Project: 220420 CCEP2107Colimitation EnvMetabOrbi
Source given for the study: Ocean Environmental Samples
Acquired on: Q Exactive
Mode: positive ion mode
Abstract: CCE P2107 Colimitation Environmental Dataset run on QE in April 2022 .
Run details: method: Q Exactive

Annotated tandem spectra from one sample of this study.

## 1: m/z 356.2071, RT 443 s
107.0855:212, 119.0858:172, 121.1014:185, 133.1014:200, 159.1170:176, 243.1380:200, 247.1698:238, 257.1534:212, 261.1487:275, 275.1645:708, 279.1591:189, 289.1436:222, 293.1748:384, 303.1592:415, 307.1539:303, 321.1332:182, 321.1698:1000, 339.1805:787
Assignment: Ion C18H30NO6+, likely [M+NH4]+ of C18H26O6; structure open. Estimated probability 0.97.

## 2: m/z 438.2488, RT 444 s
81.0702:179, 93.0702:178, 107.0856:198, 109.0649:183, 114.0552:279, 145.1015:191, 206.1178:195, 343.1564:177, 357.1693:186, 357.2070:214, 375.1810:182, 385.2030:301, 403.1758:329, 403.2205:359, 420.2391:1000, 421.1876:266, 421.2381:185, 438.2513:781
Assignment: The ion is C23H36NO7+. Estimated probability 0.96.

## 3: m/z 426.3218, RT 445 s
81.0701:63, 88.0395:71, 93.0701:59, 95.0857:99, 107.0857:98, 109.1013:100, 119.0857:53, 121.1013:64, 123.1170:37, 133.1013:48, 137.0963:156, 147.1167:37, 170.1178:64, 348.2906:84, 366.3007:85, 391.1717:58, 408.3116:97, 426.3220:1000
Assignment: The ion is C24H44NO5+. Estimated probability 1.00.

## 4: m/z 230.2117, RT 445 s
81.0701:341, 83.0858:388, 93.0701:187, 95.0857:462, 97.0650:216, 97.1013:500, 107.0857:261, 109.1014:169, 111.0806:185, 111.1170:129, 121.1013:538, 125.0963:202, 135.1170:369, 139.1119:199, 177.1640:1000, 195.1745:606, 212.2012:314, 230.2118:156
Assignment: The ion is C13H28NO2+. Class: Fatty Acyls. Estimated probability 0.99.

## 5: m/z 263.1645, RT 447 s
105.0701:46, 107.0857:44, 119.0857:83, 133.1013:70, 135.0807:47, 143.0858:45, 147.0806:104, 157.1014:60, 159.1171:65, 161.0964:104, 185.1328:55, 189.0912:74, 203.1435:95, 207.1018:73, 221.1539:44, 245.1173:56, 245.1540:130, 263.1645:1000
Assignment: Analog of Damsin (C=C1C(=O)OC2C1CCC(C)C1CCC(=O)C12C); mass difference +14.0157, +CH2. (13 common, 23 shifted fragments) That gives C16H22O3 ([M+H]+). Reads as one more CH2 (methylated form or homolog). The formula is firmer than the structure.

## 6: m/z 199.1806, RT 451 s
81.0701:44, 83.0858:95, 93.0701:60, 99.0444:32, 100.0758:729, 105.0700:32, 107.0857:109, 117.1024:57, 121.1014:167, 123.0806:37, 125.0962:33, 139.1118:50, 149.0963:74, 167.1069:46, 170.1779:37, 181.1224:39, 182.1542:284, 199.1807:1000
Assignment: Fragments: 182.1542 C11H20NO+, 117.1024 C5H13N2O+, 107.0857 C8H11+, 100.0758 C5H10NO+, 93.0701 C7H9+, 83.0858 C6H11+. Ion C11H23N2O+, likely [M+H]+ of C11H22N2O; structure open. Estimated probability 0.94.

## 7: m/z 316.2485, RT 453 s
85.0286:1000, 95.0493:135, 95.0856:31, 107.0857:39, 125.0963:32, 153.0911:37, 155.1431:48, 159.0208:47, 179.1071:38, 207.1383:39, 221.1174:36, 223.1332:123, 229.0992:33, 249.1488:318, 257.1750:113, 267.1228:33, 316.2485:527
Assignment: Lipid: CAR 10:0 (C17H33NO4, [M+H]+).

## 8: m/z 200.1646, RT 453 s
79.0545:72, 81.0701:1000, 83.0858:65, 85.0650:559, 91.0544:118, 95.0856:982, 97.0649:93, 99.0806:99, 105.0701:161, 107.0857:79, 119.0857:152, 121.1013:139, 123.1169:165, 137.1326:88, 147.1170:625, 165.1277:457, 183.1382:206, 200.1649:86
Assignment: Assigned ions: 95.0856 C7H11+, 81.0701 C6H9+. The ion is C11H22NO2+. Estimated probability 0.96.

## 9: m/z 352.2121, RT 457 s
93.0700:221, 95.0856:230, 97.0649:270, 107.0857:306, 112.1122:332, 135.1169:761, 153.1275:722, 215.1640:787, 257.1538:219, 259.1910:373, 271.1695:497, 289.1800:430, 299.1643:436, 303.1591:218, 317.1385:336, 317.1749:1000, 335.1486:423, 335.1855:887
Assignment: The ion is C19H30NO5+. Estimated probability 1.00.

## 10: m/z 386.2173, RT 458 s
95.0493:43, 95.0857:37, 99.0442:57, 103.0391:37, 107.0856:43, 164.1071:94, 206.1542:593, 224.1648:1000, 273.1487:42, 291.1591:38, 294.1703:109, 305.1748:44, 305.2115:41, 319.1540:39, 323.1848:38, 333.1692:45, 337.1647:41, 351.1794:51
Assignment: The ion is C19H32NO7+. Estimated probability 0.99.

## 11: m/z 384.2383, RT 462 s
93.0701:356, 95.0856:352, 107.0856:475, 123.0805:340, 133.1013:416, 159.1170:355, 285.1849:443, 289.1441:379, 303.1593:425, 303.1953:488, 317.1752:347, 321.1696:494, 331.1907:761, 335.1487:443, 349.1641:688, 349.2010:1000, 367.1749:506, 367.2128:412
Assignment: Main product ions: 349.2010 C20H29O5+, 331.1907 C20H27O4+, 321.1696 C18H25O5+, 303.1953 C19H27O3+. Ion C20H34NO6+, likely [M+NH4]+ of C20H30O6; structure open. Estimated probability 0.98.

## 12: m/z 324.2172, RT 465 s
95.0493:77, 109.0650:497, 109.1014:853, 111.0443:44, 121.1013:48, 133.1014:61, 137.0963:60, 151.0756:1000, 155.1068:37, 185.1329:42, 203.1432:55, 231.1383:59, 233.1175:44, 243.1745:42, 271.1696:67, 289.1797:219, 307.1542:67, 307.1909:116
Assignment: The ion is C18H30NO4+. Estimated probability 1.00.

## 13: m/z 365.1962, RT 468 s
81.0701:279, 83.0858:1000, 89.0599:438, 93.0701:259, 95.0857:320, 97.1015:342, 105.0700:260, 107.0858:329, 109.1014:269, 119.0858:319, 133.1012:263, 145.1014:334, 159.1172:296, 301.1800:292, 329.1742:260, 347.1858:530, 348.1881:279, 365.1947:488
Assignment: The ion is C20H29O6+. Estimated probability 1.00.

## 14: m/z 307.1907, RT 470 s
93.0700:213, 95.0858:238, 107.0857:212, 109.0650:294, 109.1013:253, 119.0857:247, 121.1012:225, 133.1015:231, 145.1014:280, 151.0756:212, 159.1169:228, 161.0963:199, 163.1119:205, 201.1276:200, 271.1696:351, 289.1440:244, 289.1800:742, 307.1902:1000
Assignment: Fragments: 289.1800 C18H25O3+, 271.1696 C18H23O2+. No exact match. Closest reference: parthenolide, C=C1C(=O)OC2C1CCC(C)=CCCC1(C)OC21 ([M+H]+ 249.1485), shifted by +58.0419 (+C3H6O). 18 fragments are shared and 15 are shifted. So [M+H]+ of C18H26O4. The formula is firmer than the structure.

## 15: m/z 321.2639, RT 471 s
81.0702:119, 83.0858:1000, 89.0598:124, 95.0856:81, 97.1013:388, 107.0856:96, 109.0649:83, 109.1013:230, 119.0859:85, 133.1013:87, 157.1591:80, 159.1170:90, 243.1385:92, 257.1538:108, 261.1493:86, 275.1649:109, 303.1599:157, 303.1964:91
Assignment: Ion C17H37O5+, likely [M+H]+ of C17H36O5; structure open. Estimated probability 0.95.

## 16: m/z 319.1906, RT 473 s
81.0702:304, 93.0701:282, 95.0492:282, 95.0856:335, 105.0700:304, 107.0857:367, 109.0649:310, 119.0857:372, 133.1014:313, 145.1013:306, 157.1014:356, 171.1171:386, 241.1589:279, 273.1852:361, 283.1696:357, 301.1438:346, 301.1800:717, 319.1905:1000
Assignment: The ion is C19H27O4+. Estimated probability 1.00.

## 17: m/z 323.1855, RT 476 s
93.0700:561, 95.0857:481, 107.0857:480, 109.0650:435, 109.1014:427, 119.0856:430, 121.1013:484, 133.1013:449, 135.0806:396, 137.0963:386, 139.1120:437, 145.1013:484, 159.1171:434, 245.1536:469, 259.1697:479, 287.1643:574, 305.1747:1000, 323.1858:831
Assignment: The ion is C18H27O5+. Estimated probability 0.99.

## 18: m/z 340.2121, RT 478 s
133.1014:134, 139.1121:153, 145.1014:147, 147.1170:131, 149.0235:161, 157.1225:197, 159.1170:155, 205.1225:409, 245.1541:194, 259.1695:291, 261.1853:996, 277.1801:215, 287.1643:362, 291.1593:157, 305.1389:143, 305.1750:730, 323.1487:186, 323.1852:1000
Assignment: Main product ions: 323.1852 C18H27O5+, 305.1750 C18H25O4+, 287.1643 C18H23O3+, 261.1853 C17H25O2+, 259.1695 C17H23O2+, 205.1225 C13H17O2+. Ion C18H30NO5+, likely [M+NH4]+ of C18H26O5; structure open. Estimated probability 0.97.

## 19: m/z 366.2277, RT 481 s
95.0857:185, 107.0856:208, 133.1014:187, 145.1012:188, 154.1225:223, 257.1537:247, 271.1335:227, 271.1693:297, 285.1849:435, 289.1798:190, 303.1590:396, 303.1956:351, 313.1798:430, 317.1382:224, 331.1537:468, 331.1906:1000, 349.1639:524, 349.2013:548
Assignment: The ion is C20H32NO5+. Estimated probability 1.00.

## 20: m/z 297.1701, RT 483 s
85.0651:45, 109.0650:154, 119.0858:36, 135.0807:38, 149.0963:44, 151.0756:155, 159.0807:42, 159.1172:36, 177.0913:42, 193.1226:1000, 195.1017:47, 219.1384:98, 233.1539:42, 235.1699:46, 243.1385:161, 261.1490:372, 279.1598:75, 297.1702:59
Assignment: The ion is C16H25O5+. Estimated probability 1.00.

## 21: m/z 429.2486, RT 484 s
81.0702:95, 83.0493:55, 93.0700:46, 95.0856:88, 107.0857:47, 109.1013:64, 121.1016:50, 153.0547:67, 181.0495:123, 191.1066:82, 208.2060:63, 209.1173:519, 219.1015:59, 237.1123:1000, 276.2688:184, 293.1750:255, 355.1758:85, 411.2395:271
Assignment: The ion is C22H37O8+. Estimated probability 0.97.

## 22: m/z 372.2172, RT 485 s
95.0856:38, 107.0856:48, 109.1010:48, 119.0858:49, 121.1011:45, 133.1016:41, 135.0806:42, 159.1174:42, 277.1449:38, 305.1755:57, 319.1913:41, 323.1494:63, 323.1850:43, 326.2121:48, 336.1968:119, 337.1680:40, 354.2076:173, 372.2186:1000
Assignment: The ion is C22H30NO4+. Estimated probability 1.00.

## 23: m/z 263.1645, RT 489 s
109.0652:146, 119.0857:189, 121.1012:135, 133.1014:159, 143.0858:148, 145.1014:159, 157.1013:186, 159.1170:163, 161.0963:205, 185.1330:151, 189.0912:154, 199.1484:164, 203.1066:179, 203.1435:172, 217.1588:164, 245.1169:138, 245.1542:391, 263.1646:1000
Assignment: Level 3: related to the [M+H]+ ion of Damsin, C=C1C(=O)OC2C1CCC(C)C1CCC(=O)C12C, with +CH2 (+14.0157 Da). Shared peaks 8, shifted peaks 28. So [M+H]+ of C16H22O3. Reads as one more CH2 (methylated form or homolog). Treat the relationship as a lead only.

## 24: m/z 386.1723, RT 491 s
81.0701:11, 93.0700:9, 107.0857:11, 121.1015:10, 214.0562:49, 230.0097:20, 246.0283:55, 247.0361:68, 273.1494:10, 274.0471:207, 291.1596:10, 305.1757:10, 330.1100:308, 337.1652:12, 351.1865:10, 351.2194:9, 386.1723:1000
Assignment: Unknown.

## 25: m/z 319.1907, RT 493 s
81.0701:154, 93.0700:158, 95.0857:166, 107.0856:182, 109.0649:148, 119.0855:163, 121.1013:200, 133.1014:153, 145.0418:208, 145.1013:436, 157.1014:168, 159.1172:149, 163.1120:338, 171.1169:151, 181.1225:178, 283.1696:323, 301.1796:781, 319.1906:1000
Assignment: The ion is C19H27O4+. Estimated probability 1.00.

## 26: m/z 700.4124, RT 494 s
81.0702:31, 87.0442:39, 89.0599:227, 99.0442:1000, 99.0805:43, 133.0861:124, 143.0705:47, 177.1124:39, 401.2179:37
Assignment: Ion C32H62NO15+, likely [M+NH4]+ of C32H58O15; structure open. Class: Carboxylic acids and derivatives. Estimated probability 0.99.

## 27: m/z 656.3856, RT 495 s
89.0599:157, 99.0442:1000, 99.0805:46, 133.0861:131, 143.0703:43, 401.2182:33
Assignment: Ion C30H58NO14+, likely [M+NH4]+ of C30H54O14; structure open. Class: Carboxylic acids and derivatives. Estimated probability 0.99.

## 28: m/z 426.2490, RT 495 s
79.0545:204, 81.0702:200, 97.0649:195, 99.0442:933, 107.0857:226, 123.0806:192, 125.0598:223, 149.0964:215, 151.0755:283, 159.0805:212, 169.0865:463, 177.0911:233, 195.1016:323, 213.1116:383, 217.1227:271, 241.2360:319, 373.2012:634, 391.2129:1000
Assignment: Ion C22H36NO7+, likely [M+NH4]+ of C22H32O7; structure open. Estimated probability 0.99.

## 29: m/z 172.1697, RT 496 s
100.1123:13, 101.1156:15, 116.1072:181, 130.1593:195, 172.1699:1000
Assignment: Ion C10H22NO+, likely [M+H]+ of C10H21NO; structure open. Class: Carboxylic acids and derivatives. Estimated probability 0.90.
Structure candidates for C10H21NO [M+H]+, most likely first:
N,N-Dibutylacetamide, CCCCN(CCCC)C(C)=O (0.30)
something else (0.70)
